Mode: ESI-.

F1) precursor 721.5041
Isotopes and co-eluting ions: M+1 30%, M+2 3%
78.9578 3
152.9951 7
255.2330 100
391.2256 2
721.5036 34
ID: PG 16:0_16:0, C38H75O10P, [M-H]-; phosphatidylglycerol (or its isomer BMP) by its class-specific fragments. Retention 266 s. Energy setting: 30.
Peaks:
- m/z 152.9951 C3H6O5P-
- m/z 255.2330 C16H31O2-
- m/z 721.5036 C38H74O10P- (precursor)

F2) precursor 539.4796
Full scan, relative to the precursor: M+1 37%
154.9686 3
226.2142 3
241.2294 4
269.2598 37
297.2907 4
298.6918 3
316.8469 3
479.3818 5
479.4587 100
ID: Formula only (level 4): ion C32H63N2O4-; adduct uncertain. Retention 265 s. Energy setting: 30.
Peaks:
- m/z 241.2294 C14H29N2O-
- m/z 269.2598 C16H33N2O-
- m/z 479.4587 C30H59N2O2- (loss of C2H4O2)

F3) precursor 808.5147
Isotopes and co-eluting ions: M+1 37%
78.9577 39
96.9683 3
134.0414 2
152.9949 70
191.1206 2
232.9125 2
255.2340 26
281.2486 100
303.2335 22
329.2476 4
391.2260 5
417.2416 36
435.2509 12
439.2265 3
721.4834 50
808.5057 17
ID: Head-group and chain ions give phosphatidylserine: PS 18:1_20:4, C44H76NO10P, [M-H]-. Retention 246 s. Energy setting: 30.
Peaks:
- m/z 152.9949 C3H6O5P-
- m/z 281.2486 C18H33O2-
- m/z 303.2335 C20H31O2-
- m/z 391.2260 C19H36O6P-
- m/z 417.2416 C21H38O6P-
- m/z 435.2509 C21H40O7P-
- m/z 808.5057 C44H75NO10P- (precursor)

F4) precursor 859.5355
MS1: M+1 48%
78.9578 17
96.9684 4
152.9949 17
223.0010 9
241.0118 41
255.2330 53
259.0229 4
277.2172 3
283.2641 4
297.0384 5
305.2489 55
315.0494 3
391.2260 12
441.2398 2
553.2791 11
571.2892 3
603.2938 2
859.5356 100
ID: phosphatidylinositol; PI 16:0_20:3; C45H81O13P; [M-H]-. Retention 258 s. Energy setting: 30.
Peaks:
- m/z 152.9949 C3H6O5P-
- m/z 223.0010 C6H8O7P-
- m/z 241.0118 C6H10O8P-
- m/z 255.2330 C16H31O2-
- m/z 259.0229 C6H12O9P-
- m/z 277.2172 C18H29O2-
- m/z 283.2641 C18H35O2-
- m/z 297.0384 C9H14O9P-
- m/z 305.2489 C20H33O2-
- m/z 315.0494 C9H16O10P-
- m/z 391.2260 C19H36O6P-
- m/z 553.2791 C25H46O11P-
- m/z 571.2892 C25H48O12P-
- m/z 603.2938 C29H48O11P-
- m/z 859.5356 C45H80O13P- (precursor)

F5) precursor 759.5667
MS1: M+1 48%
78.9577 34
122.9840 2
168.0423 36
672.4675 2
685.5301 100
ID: Ion C41H80N2O8P-, likely [M+CH3COO]- of C39H77N2O6P; structure open. Retention 248 s. Energy setting: 30.
Peaks:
- m/z 168.0423 C4H11NO4P-
- m/z 685.5301 C38H74N2O6P- (loss of C3H6O2)

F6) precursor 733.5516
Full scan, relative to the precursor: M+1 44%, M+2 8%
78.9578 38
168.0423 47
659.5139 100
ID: Lipid SM 32:1;O2 (C37H75N2O6P, [M+CH3COO]-); chains and positions are not fixed. Retention 244 s. Energy setting: 30.
Peaks:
- m/z 168.0423 C4H11NO4P-
- m/z 659.5139 C36H72N2O6P- (loss of C3H6O2)

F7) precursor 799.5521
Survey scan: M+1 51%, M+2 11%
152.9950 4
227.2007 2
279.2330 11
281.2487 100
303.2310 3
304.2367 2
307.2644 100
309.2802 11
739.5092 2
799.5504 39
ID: PG 18:1_20:2, C44H81O10P, [M-H]-; phosphatidylglycerol (or its isomer BMP) by its class-specific fragments. Retention 258 s. Energy setting: 30.
Peaks:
- m/z 152.9950 C3H6O5P-
- m/z 279.2330 C18H31O2-
- m/z 281.2487 C18H33O2-
- m/z 307.2644 C20H35O2-
- m/z 309.2802 C20H37O2-
- m/z 799.5504 C44H80O10P- (precursor)

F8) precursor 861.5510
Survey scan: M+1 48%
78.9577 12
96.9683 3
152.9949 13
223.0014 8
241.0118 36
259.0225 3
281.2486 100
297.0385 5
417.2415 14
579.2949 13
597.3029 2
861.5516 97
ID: phosphatidylinositol; PI 18:1_18:1; C45H83O13P; [M-H]-. Retention 266 s. Energy setting: 30.
Peaks:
- m/z 152.9949 C3H6O5P-
- m/z 223.0014 C6H8O7P-
- m/z 241.0118 C6H10O8P-
- m/z 281.2486 C18H33O2-
- m/z 297.0385 C9H14O9P-
- m/z 417.2415 C21H38O6P-
- m/z 579.2949 C27H48O11P-
- m/z 861.5516 C45H82O13P- (precursor)

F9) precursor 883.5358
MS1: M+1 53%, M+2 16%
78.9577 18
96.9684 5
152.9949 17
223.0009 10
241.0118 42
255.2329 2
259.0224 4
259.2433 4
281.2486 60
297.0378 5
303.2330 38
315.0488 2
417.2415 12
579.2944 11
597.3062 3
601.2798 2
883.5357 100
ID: PI 18:1_20:4, C47H81O13P, [M-H]-; phosphatidylinositol by its class-specific fragments. Retention 241 s. Energy setting: 30.
Peaks:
- m/z 152.9949 C3H6O5P-
- m/z 223.0009 C6H8O7P-
- m/z 241.0118 C6H10O8P-
- m/z 259.0224 C6H12O9P-
- m/z 259.2433 C19H31-
- m/z 281.2486 C18H33O2-
- m/z 297.0378 C9H14O9P-
- m/z 303.2330 C20H31O2-
- m/z 417.2415 C21H38O6P-
- m/z 579.2944 C27H48O11P-
- m/z 597.3062 C27H50O12P-
- m/z 883.5357 C47H80O13P- (precursor)

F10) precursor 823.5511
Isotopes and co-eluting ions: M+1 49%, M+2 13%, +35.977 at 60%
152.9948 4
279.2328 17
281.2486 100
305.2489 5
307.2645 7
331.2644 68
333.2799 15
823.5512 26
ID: [M-H]- of PG 18:1_22:4, C46H81O10P (rule-based lipid annotation). Retention 251 s. Energy setting: 30.
Peaks:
- m/z 279.2328 C18H31O2-
- m/z 281.2486 C18H33O2-
- m/z 305.2489 C20H33O2-
- m/z 307.2645 C20H35O2-
- m/z 331.2644 C22H35O2-
- m/z 333.2799 C22H37O2-
- m/z 823.5512 C46H80O10P- (precursor)

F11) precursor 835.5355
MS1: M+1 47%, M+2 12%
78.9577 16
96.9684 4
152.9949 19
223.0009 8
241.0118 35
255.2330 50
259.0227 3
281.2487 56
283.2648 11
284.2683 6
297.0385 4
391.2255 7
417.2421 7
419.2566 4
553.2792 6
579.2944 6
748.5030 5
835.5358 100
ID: Level 3: PI 16:0_18:1 | C43H81O13P | [M-H]-. Retention 263 s. Energy setting: 30.
Peaks:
- m/z 152.9949 C3H6O5P-
- m/z 223.0009 C6H8O7P-
- m/z 241.0118 C6H10O8P-
- m/z 255.2330 C16H31O2-
- m/z 259.0227 C6H12O9P-
- m/z 281.2487 C18H33O2-
- m/z 283.2648 C18H35O2-
- m/z 297.0385 C9H14O9P-
- m/z 391.2255 C19H36O6P-
- m/z 417.2421 C21H38O6P-
- m/z 419.2566 C21H40O6P-
- m/z 553.2792 C25H46O11P-
- m/z 579.2944 C27H48O11P-
- m/z 835.5358 C43H80O13P- (precursor)

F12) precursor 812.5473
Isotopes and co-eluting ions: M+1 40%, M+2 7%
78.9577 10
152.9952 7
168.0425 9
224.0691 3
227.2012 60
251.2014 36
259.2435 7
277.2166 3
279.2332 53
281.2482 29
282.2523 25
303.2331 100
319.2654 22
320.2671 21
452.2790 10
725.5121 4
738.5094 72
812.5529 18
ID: phosphatidylcholine; PC 34:4; C42H76NO8P; [M+CH3COO]-. Sum composition; the individual chains are not resolved. Retention 256 s. Energy setting: 30.
Peaks:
- m/z 152.9952 C3H6O5P-
- m/z 168.0425 C4H11NO4P-
- m/z 227.2012 C14H27O2-
- m/z 251.2014 C16H27O2-
- m/z 259.2435 C19H31-
- m/z 279.2332 C18H31O2-
- m/z 281.2482 C18H33O2-
- m/z 303.2331 C20H31O2-
- m/z 452.2790 C21H43NO7P-
- m/z 738.5094 C41H73NO8P- (loss of C3H6O2)
- m/z 812.5529 C44H79NO10P- (precursor)

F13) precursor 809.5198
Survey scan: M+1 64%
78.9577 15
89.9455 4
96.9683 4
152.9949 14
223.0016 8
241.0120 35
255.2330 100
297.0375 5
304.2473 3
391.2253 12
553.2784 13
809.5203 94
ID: Lipid: PI 16:0_16:0 (C41H79O13P, [M-H]-). Retention 260 s. Energy setting: 30.
Peaks:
- m/z 152.9949 C3H6O5P-
- m/z 223.0016 C6H8O7P-
- m/z 241.0120 C6H10O8P-
- m/z 255.2330 C16H31O2-
- m/z 297.0375 C9H14O9P-
- m/z 391.2253 C19H36O6P-
- m/z 553.2784 C25H46O11P-
- m/z 809.5203 C41H78O13P- (precursor)

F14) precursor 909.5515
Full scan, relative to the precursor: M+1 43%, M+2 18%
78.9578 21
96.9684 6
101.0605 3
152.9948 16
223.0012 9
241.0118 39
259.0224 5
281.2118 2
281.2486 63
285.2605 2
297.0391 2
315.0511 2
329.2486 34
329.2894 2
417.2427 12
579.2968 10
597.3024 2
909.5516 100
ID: [M-H]- of PI 18:1_22:5, C49H83O13P (rule-based lipid annotation). Double-bond positions are not determined. Retention 243 s. Energy setting: 30.
Peaks:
- m/z 101.0605 C5H9O2-
- m/z 152.9948 C3H6O5P-
- m/z 223.0012 C6H8O7P-
- m/z 241.0118 C6H10O8P-
- m/z 259.0224 C6H12O9P-
- m/z 281.2486 C18H33O2-
- m/z 329.2486 C22H33O2-
- m/z 417.2427 C28H33O3-
- m/z 909.5516 C49H82O13P- (precursor)

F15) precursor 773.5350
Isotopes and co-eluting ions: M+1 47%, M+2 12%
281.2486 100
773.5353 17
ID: Ion C42H78O10P-, likely [M-H]- of C42H79O10P; structure open. Retention 253 s. Energy setting: 30.
Peaks:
- m/z 281.2486 C18H33O2-
- m/z 773.5353 C42H78O10P- (precursor)

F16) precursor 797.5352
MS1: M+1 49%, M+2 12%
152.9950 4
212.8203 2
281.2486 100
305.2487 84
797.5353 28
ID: PG 18:1_20:3, C44H79O10P, [M-H]-; phosphatidylglycerol (or its isomer BMP) by its class-specific fragments. Retention 250 s. Energy setting: 30.
Peaks:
- m/z 281.2486 C18H33O2-
- m/z 305.2487 C20H33O2-
- m/z 797.5353 C44H78O10P- (precursor)

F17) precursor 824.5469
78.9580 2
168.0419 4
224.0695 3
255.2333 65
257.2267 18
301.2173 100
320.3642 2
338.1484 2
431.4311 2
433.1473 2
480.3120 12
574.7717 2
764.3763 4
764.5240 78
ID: Lipid: PC 16:0_20:5 (C44H78NO8P, [M+HCOO]-). Retention 268 s. Energy setting: 30.
Peaks:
- m/z 255.2333 C16H31O2-
- m/z 257.2267 C19H29-
- m/z 301.2173 C20H29O2-
- m/z 764.5240 C43H75NO8P- (loss of C2H4O2)

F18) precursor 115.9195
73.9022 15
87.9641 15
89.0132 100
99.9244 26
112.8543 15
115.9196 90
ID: Unknown. Retention 255 s. Energy setting: 30.

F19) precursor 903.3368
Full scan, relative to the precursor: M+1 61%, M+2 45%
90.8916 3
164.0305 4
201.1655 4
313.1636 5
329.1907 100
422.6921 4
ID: Unassigned. Retention 250 s. Energy setting: 30.

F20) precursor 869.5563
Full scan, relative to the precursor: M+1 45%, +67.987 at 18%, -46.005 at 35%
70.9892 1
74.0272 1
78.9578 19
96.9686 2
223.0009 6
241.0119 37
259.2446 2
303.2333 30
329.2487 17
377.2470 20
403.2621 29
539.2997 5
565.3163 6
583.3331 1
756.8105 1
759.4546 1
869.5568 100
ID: Ion formula C47H82O12P-; adduct and structure open. Likely class: Glycerophospholipids. Retention 254 s. Energy setting: 30.
Peaks:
- m/z 223.0009 C6H8O7P-
- m/z 241.0119 C6H10O8P-
- m/z 303.2333 C20H31O2-
- m/z 329.2487 C22H33O2-
- m/z 377.2470 C19H38O5P-
- m/z 403.2621 C21H40O5P-
- m/z 539.2997 C25H48O10P-
- m/z 565.3163 C27H50O10P-
- m/z 869.5568 C47H82O12P- (precursor)

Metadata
Species: Homo sapiens
MS platform: Thermo Q Exactive HF hybrid Orbitrap
Preparation in this study: Cells extracted with methanol/MTBE; reversed-phase CSH C18 UHPLC with Q Exactive HF Orbitrap, positive and negative ESI; MS-DIAL processing.
Sample metadata: mass range: lowmz; treatment: fatty acid supplementation; genotype: HADHA mutant; time: 6 days; method: reversed phase C18, negative mode; material: iPSC-derived cardiomyocytes
Title: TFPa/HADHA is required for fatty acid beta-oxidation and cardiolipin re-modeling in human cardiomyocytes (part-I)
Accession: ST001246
